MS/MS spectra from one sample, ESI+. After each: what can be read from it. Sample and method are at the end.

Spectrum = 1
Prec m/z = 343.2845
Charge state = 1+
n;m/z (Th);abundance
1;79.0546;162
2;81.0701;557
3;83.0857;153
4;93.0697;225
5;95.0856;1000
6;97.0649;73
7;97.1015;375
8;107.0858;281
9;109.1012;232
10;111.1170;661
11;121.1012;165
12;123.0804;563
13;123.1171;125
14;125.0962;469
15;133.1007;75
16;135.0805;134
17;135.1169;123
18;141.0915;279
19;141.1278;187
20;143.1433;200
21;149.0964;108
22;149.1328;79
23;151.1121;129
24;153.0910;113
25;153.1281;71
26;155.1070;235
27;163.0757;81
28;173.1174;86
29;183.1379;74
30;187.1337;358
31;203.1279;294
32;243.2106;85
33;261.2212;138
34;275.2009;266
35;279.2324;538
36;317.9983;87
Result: C20H39O4+; most likely C20H38O4 as [M+H]+. No structure assigned. (p = 0.85). Elutes at 10.9 min.
Assigned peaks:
  m/z 279.2324 C18H31O2+ (C2H8O2 lost)
  m/z 261.2212 C18H29O+ (C2H10O3 lost)
  m/z 243.2106 C18H27+
  m/z 203.1279 C10H19O4+
  m/z 187.1337 C10H19O3+
  m/z 183.1379 C11H19O2+
  m/z 173.1174 C9H17O3+
  m/z 155.1070 C9H15O2+
  m/z 153.1281 C10H17O+
  m/z 153.0910 C9H13O2+
  m/z 151.1121 C10H15O+
  m/z 149.1328 C11H17+
  m/z 149.0964 C10H13O+
  m/z 143.1433 C9H19O+
  m/z 141.1278 C9H17O+
  m/z 141.0915 C8H13O2+
  m/z 135.1169 C10H15+
  m/z 135.0805 C9H11O+
  m/z 133.1007 C10H13+
  m/z 125.0962 C8H13O+
  m/z 123.1171 C9H15+
  m/z 123.0804 C8H11O+
  m/z 111.1170 C8H15+
  m/z 109.1012 C8H13+
  m/z 107.0858 C8H11+
  m/z 97.1015 C7H13+
  m/z 97.0649 C6H9O+
  m/z 95.0856 C7H11+
  m/z 93.0697 C7H9+
  m/z 83.0857 C6H11+
  m/z 81.0701 C6H9+
  m/z 79.0546 C6H7+

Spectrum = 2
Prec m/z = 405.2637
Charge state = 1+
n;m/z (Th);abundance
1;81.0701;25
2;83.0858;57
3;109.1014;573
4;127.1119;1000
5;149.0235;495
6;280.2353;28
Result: C24H37O5+; most likely C24H36O5 as [M+H]+. No structure assigned. (p = 0.98). Elutes at 10.9 min.
Assigned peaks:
  m/z 149.0235 C8H5O3+
  m/z 127.1119 C8H15O+
  m/z 109.1014 C8H13+
  m/z 83.0858 C6H11+

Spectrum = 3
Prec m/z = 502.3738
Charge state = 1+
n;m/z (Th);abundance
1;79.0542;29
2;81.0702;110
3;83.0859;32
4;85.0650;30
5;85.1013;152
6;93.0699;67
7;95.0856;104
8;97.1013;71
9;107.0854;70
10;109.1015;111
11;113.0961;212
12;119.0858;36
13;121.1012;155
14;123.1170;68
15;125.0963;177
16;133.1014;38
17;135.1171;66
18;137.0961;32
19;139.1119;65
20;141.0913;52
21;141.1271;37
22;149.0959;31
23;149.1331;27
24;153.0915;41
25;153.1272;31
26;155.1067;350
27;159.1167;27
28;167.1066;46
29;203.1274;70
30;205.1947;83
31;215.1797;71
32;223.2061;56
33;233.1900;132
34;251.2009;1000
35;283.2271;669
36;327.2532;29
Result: C27H52NO7+; most likely C27H48O7 as [M+NH4]+. No structure assigned. (p = 0.97). Elutes at 11.0 min.
Assigned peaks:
  m/z 283.2271 C17H31O3+
  m/z 251.2009 C16H27O2+
  m/z 233.1900 C16H25O+
  m/z 223.2061 C15H27O+
  m/z 215.1797 C16H23+
  m/z 205.1947 C15H25+
  m/z 203.1274 C10H19O4+
  m/z 167.1066 C10H15O2+
  m/z 155.1067 C9H15O2+
  m/z 153.0915 C9H13O2+
  m/z 141.0913 C8H13O2+
  m/z 139.1119 C9H15O+
  m/z 135.1171 C10H15+
  m/z 125.0963 C8H13O+
  m/z 123.1170 C9H15+
  m/z 113.0961 C7H13O+
  m/z 109.1015 C8H13+
  m/z 107.0854 C8H11+
  m/z 97.1013 C7H13+
  m/z 95.0856 C7H11+
  m/z 93.0699 C7H9+
  m/z 85.1013 C6H13+
  m/z 81.0702 C6H9+

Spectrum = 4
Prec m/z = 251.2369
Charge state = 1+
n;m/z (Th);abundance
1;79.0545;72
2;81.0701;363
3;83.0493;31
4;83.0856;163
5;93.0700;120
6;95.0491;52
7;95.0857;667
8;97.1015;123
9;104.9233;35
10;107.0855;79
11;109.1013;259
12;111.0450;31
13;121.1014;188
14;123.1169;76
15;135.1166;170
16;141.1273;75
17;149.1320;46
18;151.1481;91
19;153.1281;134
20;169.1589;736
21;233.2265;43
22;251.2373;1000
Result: C17H31O+; most likely C17H30O as [M+H]+. No structure assigned. (p = 0.82). Elutes at 11.0 min.
Structure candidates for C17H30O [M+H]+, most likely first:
  CCCCCCCCC(=O)C=CC1CCCCC1 (in silico) 0.11
  none of these 0.89
Assigned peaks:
  m/z 251.2373 C17H31O+ (precursor)
  m/z 233.2265 C17H29+ (H2O lost)
  m/z 169.1589 C11H21O+ (C6H10 lost)
  m/z 153.1281 C10H17O+ (C7H14 lost)
  m/z 151.1481 C11H19+
  m/z 149.1320 C11H17+
  m/z 141.1273 C9H17O+
  m/z 135.1166 C10H15+
  m/z 123.1169 C9H15+
  m/z 109.1013 C8H13+
  m/z 107.0855 C8H11+
  m/z 97.1015 C7H13+
  m/z 95.0857 C7H11+
  m/z 95.0491 C6H7O+
  m/z 93.0700 C7H9+
  m/z 83.0856 C6H11+
  m/z 83.0493 C5H7O+
  m/z 81.0701 C6H9+
  m/z 79.0545 C6H7+

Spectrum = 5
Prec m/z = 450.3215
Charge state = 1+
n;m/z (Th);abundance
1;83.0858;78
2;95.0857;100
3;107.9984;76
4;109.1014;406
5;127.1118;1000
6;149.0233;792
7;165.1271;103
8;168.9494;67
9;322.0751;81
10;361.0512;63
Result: Ion formula probably C26H44NO5+. Likely class: Benzene and substituted derivatives. (p = 0.82). Elutes at 10.9 min.
Assigned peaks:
  m/z 165.1271 C11H17O+
  m/z 149.0233 C8H5O3+
  m/z 127.1118 C8H15O+
  m/z 109.1014 C8H13+
  m/z 95.0857 C7H11+
  m/z 83.0858 C6H11+

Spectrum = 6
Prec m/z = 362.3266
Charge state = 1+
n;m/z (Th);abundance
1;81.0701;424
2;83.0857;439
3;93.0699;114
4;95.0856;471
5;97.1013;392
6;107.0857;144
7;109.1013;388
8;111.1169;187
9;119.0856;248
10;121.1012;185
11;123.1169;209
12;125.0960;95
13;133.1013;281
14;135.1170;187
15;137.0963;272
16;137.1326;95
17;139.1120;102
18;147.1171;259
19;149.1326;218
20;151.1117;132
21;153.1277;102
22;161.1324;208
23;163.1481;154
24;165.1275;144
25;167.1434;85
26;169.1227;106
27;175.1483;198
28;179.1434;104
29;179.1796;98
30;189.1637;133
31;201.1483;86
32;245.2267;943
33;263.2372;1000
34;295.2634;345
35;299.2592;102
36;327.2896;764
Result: C20H44NO4+; most likely C20H40O4 as [M+NH4]+. No structure assigned. (p = 0.99). Elutes at 10.9 min.
Assigned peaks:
  m/z 327.2896 C20H39O3+ (H2O + NH3 lost)
  m/z 299.2592 C18H35O3+ (C2H9NO lost)
  m/z 295.2634 C19H35O2+ (CH9NO2 lost)
  m/z 263.2372 C18H31O+ (C2H13NO3 lost)
  m/z 245.2267 C18H29+
  m/z 189.1637 C14H21+
  m/z 179.1796 C13H23+
  m/z 179.1434 C12H19O+
  m/z 175.1483 C13H19+
  m/z 169.1227 C10H17O2+
  m/z 167.1434 C11H19O+
  m/z 165.1275 C11H17O+
  m/z 163.1481 C12H19+
  m/z 161.1324 C12H17+
  m/z 153.1277 C10H17O+
  m/z 151.1117 C10H15O+
  m/z 149.1326 C11H17+
  m/z 147.1171 C11H15+
  m/z 139.1120 C9H15O+
  m/z 137.1326 C10H17+
  m/z 137.0963 C9H13O+
  m/z 135.1170 C10H15+
  m/z 133.1013 C10H13+
  m/z 125.0960 C8H13O+
  m/z 123.1169 C9H15+
  m/z 119.0856 C9H11+
  m/z 111.1169 C8H15+
  m/z 109.1013 C8H13+
  m/z 107.0857 C8H11+
  m/z 97.1013 C7H13+
  m/z 95.0856 C7H11+
  m/z 93.0699 C7H9+
  m/z 83.0857 C6H11+
  m/z 81.0701 C6H9+

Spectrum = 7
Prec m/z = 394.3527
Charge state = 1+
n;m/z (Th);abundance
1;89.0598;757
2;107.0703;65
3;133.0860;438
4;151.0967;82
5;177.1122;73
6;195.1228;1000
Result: C21H48NO5+; most likely C21H44O5 as [M+NH4]+. No structure assigned. (p = 0.98). Elutes at 10.8 min.
Structure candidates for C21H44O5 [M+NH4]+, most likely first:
  2-[2-[2-(2-tridecoxyethoxy)ethoxy]ethoxy]ethanol, CCCCCCCCCCCCCOCCOCCOCCOCCO 0.13
  2-[2-[2-(2-tridecan-7-yloxyethoxy)ethoxy]ethoxy]ethanol, CCCCCCC(CCCCCC)OCCOCCOCCOCCO 0.06
  CCCCCCCCCCCC(C)OCCOCCOCCOCCO (in silico) 0.04
  none of these 0.77
Assigned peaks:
  m/z 195.1228 C8H19O5+
  m/z 151.0967 C6H15O4+
  m/z 107.0703 C4H11O3+

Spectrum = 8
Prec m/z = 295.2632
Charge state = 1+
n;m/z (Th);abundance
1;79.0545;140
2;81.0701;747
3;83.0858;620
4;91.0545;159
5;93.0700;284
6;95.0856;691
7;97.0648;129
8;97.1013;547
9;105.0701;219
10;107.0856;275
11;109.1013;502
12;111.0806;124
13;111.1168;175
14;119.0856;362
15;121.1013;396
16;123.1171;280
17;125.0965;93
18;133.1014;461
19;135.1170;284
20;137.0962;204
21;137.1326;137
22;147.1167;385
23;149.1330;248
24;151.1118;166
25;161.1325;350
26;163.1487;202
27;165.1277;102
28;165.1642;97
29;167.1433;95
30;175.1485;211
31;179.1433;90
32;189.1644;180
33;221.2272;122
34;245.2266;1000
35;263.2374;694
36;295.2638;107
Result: Composition C19H35O2+; not identified further. (p = 1.00) Possibly an in-source product of scan 6. Elutes at 10.9 min.
Assigned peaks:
  m/z 295.2638 C19H35O2+ (precursor)
  m/z 263.2374 C18H31O+ (CH4O lost)
  m/z 245.2266 C18H29+ (CH6O2 lost)
  m/z 221.2272 C16H29+ (C3H6O2 lost)
  m/z 179.1433 C12H19O+
  m/z 167.1433 C11H19O+
  m/z 165.1642 C12H21+
  m/z 165.1277 C11H17O+
  m/z 163.1487 C12H19+
  m/z 161.1325 C12H17+
  m/z 151.1118 C10H15O+
  m/z 149.1330 C11H17+
  m/z 147.1167 C11H15+
  m/z 137.1326 C10H17+
  m/z 137.0962 C9H13O+
  m/z 135.1170 C10H15+
  m/z 133.1014 C10H13+
  m/z 125.0965 C8H13O+
  m/z 123.1171 C9H15+
  m/z 119.0856 C9H11+
  m/z 111.1168 C8H15+
  m/z 111.0806 C7H11O+
  m/z 109.1013 C8H13+
  m/z 107.0856 C8H11+
  m/z 105.0701 C8H9+
  m/z 97.1013 C7H13+
  m/z 97.0648 C6H9O+
  m/z 95.0856 C7H11+
  m/z 93.0700 C7H9+
  m/z 91.0545 C7H7+
  m/z 83.0858 C6H11+
  m/z 81.0701 C6H9+
  m/z 79.0545 C6H7+

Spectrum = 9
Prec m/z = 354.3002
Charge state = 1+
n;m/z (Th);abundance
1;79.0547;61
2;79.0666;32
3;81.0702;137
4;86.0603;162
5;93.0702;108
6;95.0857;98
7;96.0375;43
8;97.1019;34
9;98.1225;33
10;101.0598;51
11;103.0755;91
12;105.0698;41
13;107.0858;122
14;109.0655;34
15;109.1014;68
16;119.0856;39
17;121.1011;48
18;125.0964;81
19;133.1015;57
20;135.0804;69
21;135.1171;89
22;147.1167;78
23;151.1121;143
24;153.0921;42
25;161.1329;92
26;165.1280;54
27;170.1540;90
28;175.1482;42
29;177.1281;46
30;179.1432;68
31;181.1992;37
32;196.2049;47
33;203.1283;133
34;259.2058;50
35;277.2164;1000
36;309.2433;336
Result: Composition C21H40NO3+; not identified further. (p = 0.97). Elutes at 10.8 min.
Assigned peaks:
  m/z 309.2433 C19H33O3+ (C2H7N lost)
  m/z 277.2164 C18H29O2+ (C3H11NO lost)
  m/z 259.2058 C18H27O+ (C3H13NO2 lost)
  m/z 179.1432 C12H19O+
  m/z 177.1281 C12H17O+
  m/z 175.1482 C13H19+
  m/z 170.1540 C10H20NO+
  m/z 165.1280 C11H17O+
  m/z 161.1329 C12H17+
  m/z 153.0921 C9H13O2+
  m/z 151.1121 C10H15O+
  m/z 147.1167 C11H15+
  m/z 135.1171 C10H15+
  m/z 135.0804 C9H11O+
  m/z 133.1015 C10H13+
  m/z 125.0964 C8H13O+
  m/z 109.1014 C8H13+
  m/z 107.0858 C8H11+
  m/z 105.0698 C8H9+
  m/z 103.0755 C5H11O2+
  m/z 101.0598 C5H9O2+
  m/z 95.0857 C7H11+
  m/z 93.0702 C7H9+
  m/z 81.0702 C6H9+
  m/z 79.0547 C6H7+

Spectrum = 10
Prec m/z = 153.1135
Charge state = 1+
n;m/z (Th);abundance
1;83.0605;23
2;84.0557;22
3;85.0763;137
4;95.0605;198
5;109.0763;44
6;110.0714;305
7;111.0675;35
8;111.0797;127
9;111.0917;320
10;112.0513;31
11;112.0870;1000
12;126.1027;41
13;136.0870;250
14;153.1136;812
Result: Composition C7H13N4+; not identified further. (p = 1.00). Elutes at 10.9 min.
Assigned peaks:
  m/z 153.1136 C7H13N4+ (precursor)
  m/z 136.0870 C7H10N3+ (NH3 lost)
  m/z 126.1027 C6H12N3+ (HCN lost)
  m/z 112.0870 C5H10N3+ (C2H3N lost)
  m/z 111.0917 C6H11N2+ (CH2N2 lost)
  m/z 110.0714 C5H8N3+ (C2H5N lost)
  m/z 109.0763 C6H9N2+ (CH4N2 lost)
  m/z 95.0605 C5H7N2+ (C2H6N2 lost)
  m/z 85.0763 C4H9N2+ (C3H4N2 lost)

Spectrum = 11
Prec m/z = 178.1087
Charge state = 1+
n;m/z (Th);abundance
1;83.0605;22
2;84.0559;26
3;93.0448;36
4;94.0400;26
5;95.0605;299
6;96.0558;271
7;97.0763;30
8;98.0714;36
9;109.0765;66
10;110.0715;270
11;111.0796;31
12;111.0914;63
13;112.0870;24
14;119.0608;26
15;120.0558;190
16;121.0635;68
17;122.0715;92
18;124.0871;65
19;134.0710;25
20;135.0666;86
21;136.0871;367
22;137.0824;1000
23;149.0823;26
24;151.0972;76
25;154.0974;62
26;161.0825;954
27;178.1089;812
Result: Composition C8H12N5+; not identified further. (p = 1.00). Elutes at 10.9 min.
Assigned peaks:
  m/z 178.1089 C8H12N5+ (precursor)
  m/z 161.0825 C8H9N4+ (NH3 lost)
  m/z 151.0972 C7H11N4+ (HCN lost)
  m/z 137.0824 C6H9N4+ (C2H3N lost)
  m/z 136.0871 C7H10N3+ (CH2N2 lost)
  m/z 135.0666 C6H7N4+ (C2H5N lost)
  m/z 124.0871 C6H10N3+ (C2H2N2 lost)
  m/z 122.0715 C6H8N3+ (C2H4N2 lost)
  m/z 120.0558 C6H6N3+ (C2H6N2 lost)
  m/z 111.0914 C6H11N2+ (C2HN3 lost)
  m/z 110.0715 C5H8N3+ (C3H4N2 lost)
  m/z 109.0765 C6H9N2+ (C2H3N3 lost)
  m/z 96.0558 C4H6N3+ (C4H6N2 lost)
  m/z 95.0605 C5H7N2+ (C3H5N3 lost)

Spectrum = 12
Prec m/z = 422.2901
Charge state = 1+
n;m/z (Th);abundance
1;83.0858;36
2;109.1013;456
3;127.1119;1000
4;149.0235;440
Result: Ion formula probably C24H40NO5+. (p = 0.86). Elutes at 10.9 min.
Assigned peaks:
  m/z 149.0235 C8H5O3+
  m/z 127.1119 C8H15O+
  m/z 109.1013 C8H13+

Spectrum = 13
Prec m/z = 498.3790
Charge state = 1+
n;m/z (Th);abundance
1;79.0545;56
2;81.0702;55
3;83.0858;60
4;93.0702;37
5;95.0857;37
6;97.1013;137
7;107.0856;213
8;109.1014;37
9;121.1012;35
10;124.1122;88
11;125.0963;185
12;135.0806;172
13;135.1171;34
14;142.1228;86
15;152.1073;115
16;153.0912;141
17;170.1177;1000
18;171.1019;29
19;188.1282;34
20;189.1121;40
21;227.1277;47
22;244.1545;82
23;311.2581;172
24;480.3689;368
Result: C28H52NO6+; most likely C28H51NO6 as [M+H]+. No structure assigned. Likely class: Glycerolipids. (p = 0.99). Elutes at 10.8 min.
Structure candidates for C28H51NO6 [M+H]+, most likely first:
  CCCCCCC=CCCCCCCCC(=O)OC(CO)COC(=O)CCCCCCCC(N)=O (in silico) 0.09
  CCCCCCC=CCCCCCCCC(=O)OCC(O)COC(=O)CCCCCCCC(N)=O (in silico) 0.04
  none of these 0.87
Assigned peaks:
  m/z 480.3689 C28H50NO5+ (H2O lost)
  m/z 311.2581 C19H35O3+
  m/z 244.1545 C12H22NO4+
  m/z 227.1277 C12H19O4+
  m/z 189.1121 C9H17O4+
  m/z 170.1177 C9H16NO2+
  m/z 153.0912 C9H13O2+
  m/z 152.1073 C9H14NO+
  m/z 142.1228 C8H16NO+
  m/z 135.0806 C9H11O+
  m/z 125.0963 C8H13O+
  m/z 124.1122 C8H14N+
  m/z 107.0856 C8H11+
  m/z 97.1013 C7H13+
  m/z 83.0858 C6H11+
  m/z 81.0702 C6H9+
  m/z 79.0545 C6H7+

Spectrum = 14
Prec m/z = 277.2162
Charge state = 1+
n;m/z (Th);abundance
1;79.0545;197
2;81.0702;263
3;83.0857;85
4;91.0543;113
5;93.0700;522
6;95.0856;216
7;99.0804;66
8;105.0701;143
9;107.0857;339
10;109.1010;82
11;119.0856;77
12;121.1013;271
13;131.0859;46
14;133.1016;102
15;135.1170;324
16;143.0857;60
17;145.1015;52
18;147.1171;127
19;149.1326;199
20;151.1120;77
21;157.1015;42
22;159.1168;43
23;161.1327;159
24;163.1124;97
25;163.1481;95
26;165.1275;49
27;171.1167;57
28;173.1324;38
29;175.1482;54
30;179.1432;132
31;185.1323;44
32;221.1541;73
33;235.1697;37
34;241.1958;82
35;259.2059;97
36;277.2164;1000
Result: Composition C18H29O2+; not identified further. (p = 1.00). Elutes at 10.8 min.
Assigned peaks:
  m/z 277.2164 C18H29O2+ (precursor)
  m/z 259.2059 C18H27O+ (H2O lost)
  m/z 241.1958 C18H25+ (2 H2O lost)
  m/z 235.1697 C15H23O2+ (C3H6 lost)
  m/z 221.1541 C14H21O2+ (C4H8 lost)
  m/z 179.1432 C12H19O+ (C6H10O lost)
  m/z 175.1482 C13H19+
  m/z 173.1324 C13H17+
  m/z 165.1275 C11H17O+
  m/z 163.1481 C12H19+
  m/z 163.1124 C11H15O+
  m/z 161.1327 C12H17+
  m/z 159.1168 C12H15+
  m/z 151.1120 C10H15O+
  m/z 149.1326 C11H17+
  m/z 147.1171 C11H15+
  m/z 145.1015 C11H13+
  m/z 143.0857 C11H11+
  m/z 135.1170 C10H15+
  m/z 133.1016 C10H13+
  m/z 131.0859 C10H11+
  m/z 119.0856 C9H11+
  m/z 109.1010 C8H13+
  m/z 107.0857 C8H11+
  m/z 105.0701 C8H9+
  m/z 99.0804 C6H11O+
  m/z 95.0856 C7H11+
  m/z 93.0700 C7H9+
  m/z 91.0543 C7H7+
  m/z 83.0857 C6H11+
  m/z 81.0702 C6H9+
  m/z 79.0545 C6H7+

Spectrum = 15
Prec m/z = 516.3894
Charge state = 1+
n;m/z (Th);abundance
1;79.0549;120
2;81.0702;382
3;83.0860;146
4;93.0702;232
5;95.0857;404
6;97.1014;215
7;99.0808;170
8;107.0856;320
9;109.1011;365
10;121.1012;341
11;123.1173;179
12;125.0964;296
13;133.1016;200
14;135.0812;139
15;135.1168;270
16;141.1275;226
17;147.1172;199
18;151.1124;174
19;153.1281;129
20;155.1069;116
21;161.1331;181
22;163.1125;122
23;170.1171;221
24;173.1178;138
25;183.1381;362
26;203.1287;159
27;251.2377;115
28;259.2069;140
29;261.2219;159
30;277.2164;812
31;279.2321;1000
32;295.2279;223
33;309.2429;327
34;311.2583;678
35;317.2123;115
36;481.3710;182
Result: Composition C28H54NO7+; not identified further. (p = 0.91). Elutes at 10.8 min.
Assigned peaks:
  m/z 311.2583 C19H35O3+
  m/z 309.2429 C19H33O3+
  m/z 295.2279 C18H31O3+
  m/z 279.2321 C18H31O2+
  m/z 277.2164 C18H29O2+
  m/z 261.2219 C18H29O+
  m/z 259.2069 C18H27O+
  m/z 251.2377 C17H31O+
  m/z 203.1287 C10H19O4+
  m/z 183.1381 C11H19O2+
  m/z 173.1178 C9H17O3+
  m/z 170.1171 C9H16NO2+
  m/z 163.1125 C11H15O+
  m/z 161.1331 C12H17+
  m/z 155.1069 C9H15O2+
  m/z 153.1281 C10H17O+
  m/z 151.1124 C10H15O+
  m/z 147.1172 C11H15+
  m/z 141.1275 C9H17O+
  m/z 135.1168 C10H15+
  m/z 135.0812 C9H11O+
  m/z 133.1016 C10H13+
  m/z 125.0964 C8H13O+
  m/z 123.1173 C9H15+
  m/z 109.1011 C8H13+
  m/z 107.0856 C8H11+
  m/z 99.0808 C6H11O+
  m/z 97.1014 C7H13+
  m/z 95.0857 C7H11+
  m/z 93.0702 C7H9+
  m/z 83.0860 C6H11+
  m/z 81.0702 C6H9+
  m/z 79.0549 C6H7+

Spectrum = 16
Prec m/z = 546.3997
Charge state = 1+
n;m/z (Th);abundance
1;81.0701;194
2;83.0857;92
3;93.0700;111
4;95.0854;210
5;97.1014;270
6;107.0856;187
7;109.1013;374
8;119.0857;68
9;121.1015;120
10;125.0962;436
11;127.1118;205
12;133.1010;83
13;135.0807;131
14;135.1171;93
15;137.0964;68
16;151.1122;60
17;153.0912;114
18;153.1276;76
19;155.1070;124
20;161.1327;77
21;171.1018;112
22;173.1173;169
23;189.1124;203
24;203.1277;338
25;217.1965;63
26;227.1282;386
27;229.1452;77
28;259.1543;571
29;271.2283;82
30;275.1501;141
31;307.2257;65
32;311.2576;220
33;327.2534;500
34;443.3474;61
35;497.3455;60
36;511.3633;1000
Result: C29H56NO8+; most likely C29H52O8 as [M+NH4]+. No structure assigned. (p = 0.97). Elutes at 10.9 min.
Assigned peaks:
  m/z 511.3633 C29H51O7+ (H2O + NH3 lost)
  m/z 327.2534 C19H35O4+
  m/z 311.2576 C19H35O3+
  m/z 275.1501 C13H23O6+
  m/z 259.1543 C13H23O5+
  m/z 227.1282 C12H19O4+
  m/z 203.1277 C10H19O4+
  m/z 189.1124 C9H17O4+
  m/z 173.1173 C9H17O3+
  m/z 171.1018 C9H15O3+
  m/z 161.1327 C12H17+
  m/z 155.1070 C9H15O2+
  m/z 153.1276 C10H17O+
  m/z 153.0912 C9H13O2+
  m/z 151.1122 C10H15O+
  m/z 137.0964 C9H13O+
  m/z 135.1171 C10H15+
  m/z 135.0807 C9H11O+
  m/z 133.1010 C10H13+
  m/z 127.1118 C8H15O+
  m/z 125.0962 C8H13O+
  m/z 119.0857 C9H11+
  m/z 109.1013 C8H13+
  m/z 107.0856 C8H11+
  m/z 97.1014 C7H13+
  m/z 95.0854 C7H11+
  m/z 93.0700 C7H9+
  m/z 83.0857 C6H11+
  m/z 81.0701 C6H9+

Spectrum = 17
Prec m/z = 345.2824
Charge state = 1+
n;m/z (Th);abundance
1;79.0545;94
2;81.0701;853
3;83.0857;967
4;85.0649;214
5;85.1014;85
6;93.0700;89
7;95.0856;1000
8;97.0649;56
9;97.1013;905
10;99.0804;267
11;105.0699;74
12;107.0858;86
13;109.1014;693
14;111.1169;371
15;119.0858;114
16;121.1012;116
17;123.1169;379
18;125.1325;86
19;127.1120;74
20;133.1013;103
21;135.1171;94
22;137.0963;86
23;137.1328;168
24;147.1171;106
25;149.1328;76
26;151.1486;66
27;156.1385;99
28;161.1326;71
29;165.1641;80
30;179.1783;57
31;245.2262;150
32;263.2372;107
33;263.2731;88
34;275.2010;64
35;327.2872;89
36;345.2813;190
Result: Level 4: C20H40O2S | [M+H]+. Elutes at 10.9 min.
Assigned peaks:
  m/z 345.2813 C20H41O2S+ (precursor)
  m/z 263.2731 C19H35+ (CH6O2S lost)
  m/z 263.2372 C18H31O+ (C2H10OS lost)
  m/z 245.2262 C18H29+
  m/z 165.1641 C12H21+
  m/z 161.1326 C12H17+
  m/z 151.1486 C11H19+
  m/z 149.1328 C11H17+
  m/z 147.1171 C11H15+
  m/z 137.1328 C10H17+
  m/z 137.0963 C9H13O+
  m/z 135.1171 C10H15+
  m/z 133.1013 C10H13+
  m/z 127.1120 C8H15O+
  m/z 125.1325 C9H17+
  m/z 123.1169 C9H15+
  m/z 119.0858 C9H11+
  m/z 111.1169 C8H15+
  m/z 109.1014 C8H13+
  m/z 107.0858 C8H11+
  m/z 105.0699 C8H9+
  m/z 99.0804 C6H11O+
  m/z 97.1013 C7H13+
  m/z 97.0649 C6H9O+
  m/z 95.0856 C7H11+
  m/z 93.0700 C7H9+
  m/z 85.1014 C6H13+
  m/z 85.0649 C5H9O+
  m/z 83.0857 C6H11+
  m/z 81.0701 C6H9+
  m/z 79.0545 C6H7+

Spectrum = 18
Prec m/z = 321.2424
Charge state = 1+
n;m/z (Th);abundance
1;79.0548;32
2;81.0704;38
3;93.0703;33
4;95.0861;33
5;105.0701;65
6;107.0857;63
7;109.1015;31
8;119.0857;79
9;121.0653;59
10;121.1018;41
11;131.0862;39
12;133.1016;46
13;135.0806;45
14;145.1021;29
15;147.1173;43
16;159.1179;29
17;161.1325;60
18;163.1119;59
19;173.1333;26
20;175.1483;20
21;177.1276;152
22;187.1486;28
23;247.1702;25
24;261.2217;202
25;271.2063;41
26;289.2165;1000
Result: Composition C20H33O3+; not identified further. (p = 1.00). Elutes at 10.8 min.
Assigned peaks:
  m/z 289.2165 C19H29O2+ (CH4O lost)
  m/z 271.2063 C19H27O+ (CH6O2 lost)
  m/z 261.2217 C18H29O+ (C2H4O2 lost)
  m/z 177.1276 C12H17O+
  m/z 163.1119 C11H15O+
  m/z 161.1325 C12H17+
  m/z 147.1173 C11H15+
  m/z 135.0806 C9H11O+
  m/z 133.1016 C10H13+
  m/z 121.0653 C8H9O+
  m/z 119.0857 C9H11+
  m/z 107.0857 C8H11+
  m/z 105.0701 C8H9+

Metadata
Mass spectrometer: Q Exactive
Preparation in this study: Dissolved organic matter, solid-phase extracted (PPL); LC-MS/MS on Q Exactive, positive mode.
Sample: method: Q Exactive, positive mode, MS2; material: dissolved organic matter
Dataset: DOM Interlab-LCMS Lab1
